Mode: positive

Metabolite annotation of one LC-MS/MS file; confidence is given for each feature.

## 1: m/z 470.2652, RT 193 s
55.055 19 C4H7+
70.065 7 C4H8N+
83.086 27 C6H11+
84.081 5 C5H10N+
86.097 29 C5H12N+
87.044 5 C4H7O2+
89.060 18
120.081 5 C8H10N+
124.076 9 C7H10NO+
126.092 22 C7H12NO+
133.086 7
152.071 6 C8H10NO2+
162.102 5 C9H12N3+
166.086 36 C9H12NO2+
178.086 10 C10H12NO2+
180.102 40 C10H14NO2+
199.181 6 C11H23N2O+
285.160 8 C17H21N2O2+
303.170 6 C17H23N2O3+
345.181 100 C19H25N2O4+
346.185 22
470.265 49 C26H36N3O5+ precursor
Interpretation: Composition C26H36N3O5+; not identified further. May be an in-source fragment. Estimated probability 0.93.

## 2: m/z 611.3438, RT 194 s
55.055 8 C4H7+
83.086 8 C6H11+
86.097 4 C5H12N+
126.092 12 C7H12NO+
152.071 4 C8H10NO2+
168.102 4
180.102 20 C10H14NO2+
194.082 8 C10H12NO3+
231.113 6 C13H15N2O2+
245.129 5 C14H17N2O2+
285.160 10 C17H21N2O2+
289.155 7 C16H21N2O3+
301.155 32 C17H21N2O3+
302.159 6
329.150 10 C18H21N2O4+
343.165 36 C19H23N2O4+
344.173 100 C19H24N2O4+•
345.177 22
468.250 53 C26H34N3O5+
469.253 18
593.334 12 C33H45N4O6+
594.337 6
Interpretation: C33H47N4O7+; most likely C33H46N4O7 as [M+H]+. No structure assigned. Class: Tetrapyrroles and derivatives. Estimated probability 0.97.

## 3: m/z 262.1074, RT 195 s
81.034 5 C5H5O+
91.054 11 C7H7+
109.101 3
111.044 8 C6H7O2+
123.044 4
153.128 3
156.081 5 C11H10N+
163.112 10 C11H15O+
173.084 3
174.092 5 C11H12NO+
181.122 11
191.107 17 C12H15O2+
198.092 5 C13H12NO+
209.117 8
216.102 100 C13H14NO2+
217.105 15
227.128 25
228.131 3
Interpretation: C14H16NO4+; most likely C14H15NO4 as [M+H]+. No structure assigned. Estimated probability 0.93.

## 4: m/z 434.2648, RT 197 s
55.055 9 C4H7+
81.034 11 C5H5O+
83.086 14 C6H11+
86.096 61 C5H12N+
89.060 18
108.081 19 C7H10N+
120.081 9 C8H10N+
126.092 12 C7H12NO+
133.086 9
150.092 15 C9H12NO+
162.092 11 C10H12NO+
168.102 50 C9H14NO2+
180.102 33 C10H14NO2+
194.106 42 C10H14N2O2+•
243.065 9
263.175 38 C15H23N2O2+
291.170 49 C16H23N2O3+
303.170 12 C17H23N2O3+
309.181 43 C16H25N2O4+
310.184 9
321.181 23 C17H25N2O4+
434.265 100 C23H36N3O5+ precursor
Interpretation: Composition C23H36N3O5+; not identified further. Estimated probability 0.98.

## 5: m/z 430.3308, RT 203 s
55.055 1
70.065 2 C4H8N+
72.081 1 C4H10N+
81.034 2 C5H5O+
83.086 1 C6H11+
86.097 4 C5H12N+
91.889 1
100.076 3 C5H10NO+
116.071 1 C5H10NO2+
121.065 1 C8H9O+
126.092 2 C7H12NO+
128.071 20 C6H10NO2+
130.065 1 C9H8N+
140.107 2 C8H14NO+
147.117 1 C11H15+
156.102 1 C8H14NO2+
161.133 3 C12H17+
180.102 1 C10H14NO2+
255.211 2 C19H27+
273.221 2 C19H29O+
306.134 2
430.332 100 C27H44NO3+ precursor
Interpretation: Composition C27H44NO3+; not identified further. Estimated probability 1.00.

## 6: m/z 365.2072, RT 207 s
81.034 7 C5H5O+
83.049 7 C5H7O+
83.086 9 C6H11+
86.096 9 C5H12N+
95.086 7 C7H11+
97.065 7 C6H9O+
126.091 15 C7H12NO+
136.076 10 C8H10NO+
138.092 14 C8H12NO+
148.076 51 C9H10NO+
152.071 6 C8H10NO2+
162.091 6 C10H12NO+
166.086 100 C9H12NO2+
167.090 9
178.086 7 C10H12NO2+
180.102 37 C10H14NO2+
194.082 11 C10H12NO3+
222.113 11 C12H16NO3+
231.149 15 C14H19N2O+
240.123 32 C12H18NO4+
273.160 25 C16H21N2O2+
291.171 13 C16H23N2O3+
Interpretation: C19H29N2O5+; most likely C19H28N2O5 as [M+H]+. No structure assigned. Estimated probability 0.74.

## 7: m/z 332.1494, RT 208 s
107.049 8 C7H7O+
123.044 100 C7H7O2+
124.048 8
133.065 43 C9H9O+
134.068 5
147.081 3 C10H11O+
149.060 5 C9H9O2+
165.054 5 C9H9O3+
175.076 5 C11H11O2+
193.086 24
201.055 5
233.096 3 C17H13O+
257.165 8
261.091 6 C18H13O2+
279.102 8 C18H15O3+
297.112 23 C18H17O4+
298.115 6
315.122 20 C18H19O5+
316.126 5
Interpretation: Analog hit: Enterolactone | O=C1OCC(Cc2cccc(O)c2)C1Cc1cccc(O)c1 | [M+NH4]+ | delta +15.9949 | +O. So [M+NH4]+ of C18H18O5. The link is tentative.

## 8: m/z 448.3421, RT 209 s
100.076 4
128.071 18 C6H10NO2+
156.102 4
161.132 5 C12H17+
206.081 3
255.211 4
273.221 10 C19H29O+
274.225 6
430.332 100 C27H44NO3+
431.335 30
432.338 3
448.342 10 C27H46NO4+ precursor
Interpretation: Composition C27H46NO4+; not identified further. Class: Steroids and steroid derivatives. Estimated probability 1.00.

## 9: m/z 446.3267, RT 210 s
107.086 4 C8H11+
128.071 7 C6H10NO2+
145.101 4
147.117 8 C11H15+
156.102 69 C8H14NO2+
157.105 5
159.117 6 C12H15+
161.132 40 C12H17+
162.136 5
180.102 5 C10H14NO2+
206.082 3
255.211 35 C19H27+
256.214 6
273.221 100 C19H29O+
274.225 22
428.316 55 C27H42NO3+
429.319 19
430.331 48
446.327 5 C27H44NO4+ precursor
Interpretation: Composition C27H44NO4+; not identified further. Class: Steroids and steroid derivatives. Estimated probability 1.00.

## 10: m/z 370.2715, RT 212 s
70.065 10 C4H8N+
72.081 15 C4H10N+
81.034 11 C5H5O+
81.070 11 C6H9+
86.096 30 C5H12N+
93.070 12 C7H9+
98.096 55 C6H12N+
105.070 13 C8H9+
109.101 10 C8H13+
112.112 100 C7H14N+
125.097 9 C8H13O+
126.092 15 C7H12NO+
132.102 11 C6H14NO2+
135.044 17 C8H7O2+
138.092 14 C8H12NO+
149.060 9 C9H9O2+
188.071 11 C11H10NO2+
211.181 74 C12H23N2O+
212.184 9
225.196 15 C13H25N2O+
239.175 24 C13H23N2O2+
246.110 10
Interpretation: Composition C19H36N3O4+; not identified further. Class: Carboxylic acids and derivatives. Estimated probability 0.92.

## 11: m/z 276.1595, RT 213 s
69.070 2 C5H9+
84.081 1 C5H10N+
86.096 22 C5H12N+
87.100 1
112.076 7 C6H10NO+
123.044 26 C7H7O2+
124.048 2
128.107 3 C7H14NO+
131.050 1 C9H7O+
138.092 8 C8H12NO+
139.095 1
149.060 5 C9H9O2+
153.115 2
154.123 5 C9H16NO+
191.070 1 C11H11O3+
212.165 1
276.159 100 C16H22NO3+ precursor
Interpretation: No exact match. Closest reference: Piperanine, O=C(C=CCCc1ccc2c(c1)OCO2)N1CCCCC1 ([M+H]+ 288.1594), shifted by -12.0000 (-C). That gives C16H21NO3 ([M+H]+). Treat the relationship as a lead only.

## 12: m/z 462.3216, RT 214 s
81.034 14 C5H5O+
86.097 17 C5H12N+
107.086 13 C8H11+
126.092 19 C7H12NO+
144.102 34 C7H14NO2+
145.101 12 C11H13+
161.132 45 C12H17+
168.102 16 C9H14NO2+
170.081 29 C8H12NO3+
172.097 51 C8H14NO3+
180.102 80 C10H14NO2+
188.071 31 C11H10NO2+
192.102 56 C11H14NO2+
205.097 13
255.211 30 C19H27+
273.221 98 C19H29O+
274.225 24
426.300 100 C27H40NO3+
427.305 29
444.311 68 C27H42NO4+
445.314 19
462.322 49 C27H44NO5+ precursor
Interpretation: Composition C27H44NO5+; not identified further. Class: Steroids and steroid derivatives. Estimated probability 0.99.

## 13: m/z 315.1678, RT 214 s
67.055 7 C5H7+
71.086 11 C5H11+
81.034 14 C5H5O+
81.070 13 C6H9+
86.096 22 C5H12N+
91.889 10
95.049 7 C6H7O+
95.086 11 C7H11+
99.080 10 C6H11O+
107.049 8 C7H7O+
109.101 10 C8H13+
121.101 8 C9H13+
123.044 37 C7H7O2+
124.048 7
132.102 7 C6H14NO2+
133.065 12 C9H9O+
148.074 7 C7H11NNaO+
149.060 7 C9H9O2+
184.076 7
193.123 10 C12H17O2+
203.144 10 C14H19O+
315.168 100 C16H24N2NaO3+ precursor
Interpretation: Composition C16H24N2NaO3+; not identified further. This ion alone may not settle the call. Estimated probability 0.90.

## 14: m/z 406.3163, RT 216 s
67.055 17 C5H7+
71.086 14 C5H11+
81.034 44 C5H5O+
81.070 23 C6H9+
83.086 17 C6H11+
84.081 19
93.070 12 C7H9+
95.049 10 C6H7O+
95.086 14 C7H11+
107.086 11 C8H11+
109.101 13 C8H13+
119.086 11 C9H11+
121.065 17 C8H9O+
121.101 10 C9H13+
131.086 16 C10H11+
133.101 14 C10H13+
193.123 14 C12H17O2+
195.138 100 C12H19O2+
196.142 14
203.143 19 C14H19O+
235.169 29
317.247 24 C21H33O2+
Interpretation: C21H44NO6+; most likely C21H40O6 as [M+NH4]+. No structure assigned. Estimated probability 0.93.

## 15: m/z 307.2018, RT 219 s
55.055 4
83.086 5 C6H11+
98.060 3
122.097 42 C8H12N+
126.091 9 C7H12NO+
146.064 4
160.079 3
164.107 14 C10H14NO+
182.118 100 C10H16NO2+
183.121 14
247.180 19 C15H23N2O+
248.184 4
273.185 4
291.195 3
307.202 11 C17H27N2O3+ precursor
Interpretation: Tentative composition C17H27N2O3+. Estimated probability 0.51.

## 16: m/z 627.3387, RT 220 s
70.066 6 C4H8N+
108.081 13 C7H10N+
126.092 11 C7H12NO+
132.043 7
150.092 38 C9H12NO+
154.087 6 C8H12NO2+
166.086 15 C9H12NO2+
168.102 46 C9H14NO2+
180.102 18 C10H14NO2+
202.084 12
204.064 8
206.080 5
231.149 8 C14H19N2O+
273.160 12 C16H21N2O2+
275.176 11 C16H23N2O2+
291.170 100 C16H23N2O3+
292.174 19
293.186 23 C16H25N2O3+
294.189 6
303.170 14 C17H23N2O3+
327.132 32 C15H21NO7+•
377.172 5 C19H25N2O6+
Interpretation: C33H47N4O8+; most likely C33H46N4O8 as [M+H]+. No structure assigned. Class: Tetrapyrroles and derivatives. Estimated probability 0.91.

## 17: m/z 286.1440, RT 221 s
55.055 8 C4H7+
70.065 13 C4H8N+
72.081 23 C4H10N+
81.034 15 C5H5O+
81.070 10 C6H9+
95.086 7 C7H11+
98.060 100 C5H8NO+
123.044 12 C7H7O2+
123.081 7 C8H11O+
131.049 7 C9H7O+
141.070 8 C11H9+
147.117 6 C11H15+
149.060 8 C9H9O2+
150.092 14 C9H12NO+
169.065 44 C12H9O+
173.060 11 C11H9O2+
175.075 7 C11H11O2+
187.076 17 C12H11O2+
197.060 10 C13H9O2+
215.070 50 C13H11O3+
216.074 9
286.144 26 C17H20NO3+ precursor
Interpretation: Composition C17H20NO3+; not identified further. Estimated probability 1.00.

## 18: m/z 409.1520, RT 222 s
165.010 4 C9H6ClO+
170.060 18 C11H8NO+
178.042 3
202.087 7 C12H12NO2+
206.037 38 C11H9ClNO+
207.040 5
208.034 7
208.061 8 C10H10NO4+
213.079 5 C10H14ClN2O+
220.052 21 C12H11ClNO+
222.049 3
230.081 4
238.063 100 C12H13ClNO2+
239.066 14
240.060 18
248.047 8 C13H11ClNO2+
294.089 46 C15H17ClNO3+
295.093 7
296.086 8
377.126 6 C19H22ClN2O4+
Interpretation: [M+H]+ of C20H25ClN2O5: amlodipine, CCOC(=O)C1=C(COCCN)NC(C)=C(C(=O)OC)C1c1ccccc1Cl. Estimated probability 0.99.
Possible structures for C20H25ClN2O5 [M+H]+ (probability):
  99% amlodipine, CCOC(=O)C1=C(COCCN)NC(C)=C(C(=O)OC)C1c1ccccc1Cl
  1% something else

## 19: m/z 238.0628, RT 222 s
89.060 7
93.070 4 C7H9+
114.066 14
121.101 6 C9H13+
123.081 10 C8H11O+
137.016 11 C8H6Cl+
137.096 5 C9H13O+
142.065 17 C10H8N+
143.073 7
146.061 4 C9H8NO+
165.010 27 C9H6ClO+
167.007 6
170.060 85 C11H8NO+
171.063 9
178.042 18 C10H9ClN+
179.107 6
180.039 5
202.087 9 C12H12NO2+
206.037 100 C11H9ClNO+
207.040 15
208.034 24
238.063 44 C12H13ClNO2+ precursor
Interpretation: C12H13ClNO2+; most likely C12H12ClNO2 as [M+H]+. No structure assigned. Estimated probability 0.90.

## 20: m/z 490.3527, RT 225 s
70.065 19 C4H8N+
100.076 7 C5H10NO+
110.060 4
121.065 13 C8H9O+
147.117 6 C11H15+
159.117 4 C12H15+
161.096 8 C11H13O+
161.132 22 C12H17+
165.091 5 C10H13O2+
178.123 5 C11H16NO+
255.211 22 C19H27+
256.214 4
273.221 49 C19H29O+
274.225 10
383.294 25 C26H39O2+
384.297 8
412.321 23 C27H42NO2+
413.324 6
430.331 100 C27H44NO3+
431.335 34
472.342 6 C29H46NO4+
490.353 58 C29H48NO5+ precursor
Interpretation: C29H48NO5+; most likely C29H47NO5 as [M+H]+. No structure assigned. Class: Steroids and steroid derivatives. Estimated probability 0.94.
Possible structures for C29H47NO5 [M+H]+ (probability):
  15% CC(=O)OC1CC(CO)CNC12OC1CC3C4CCC5CC(O)CCC5(C)C4CCC3(C)C1C2C (in silico)
  3% CC(=O)OC1CCC2(C)C(CCC3C2CCC2(C)C3CC3OC4(NCC(CO)CC4O)C(C)C32)C1 (in silico)
  82% something else
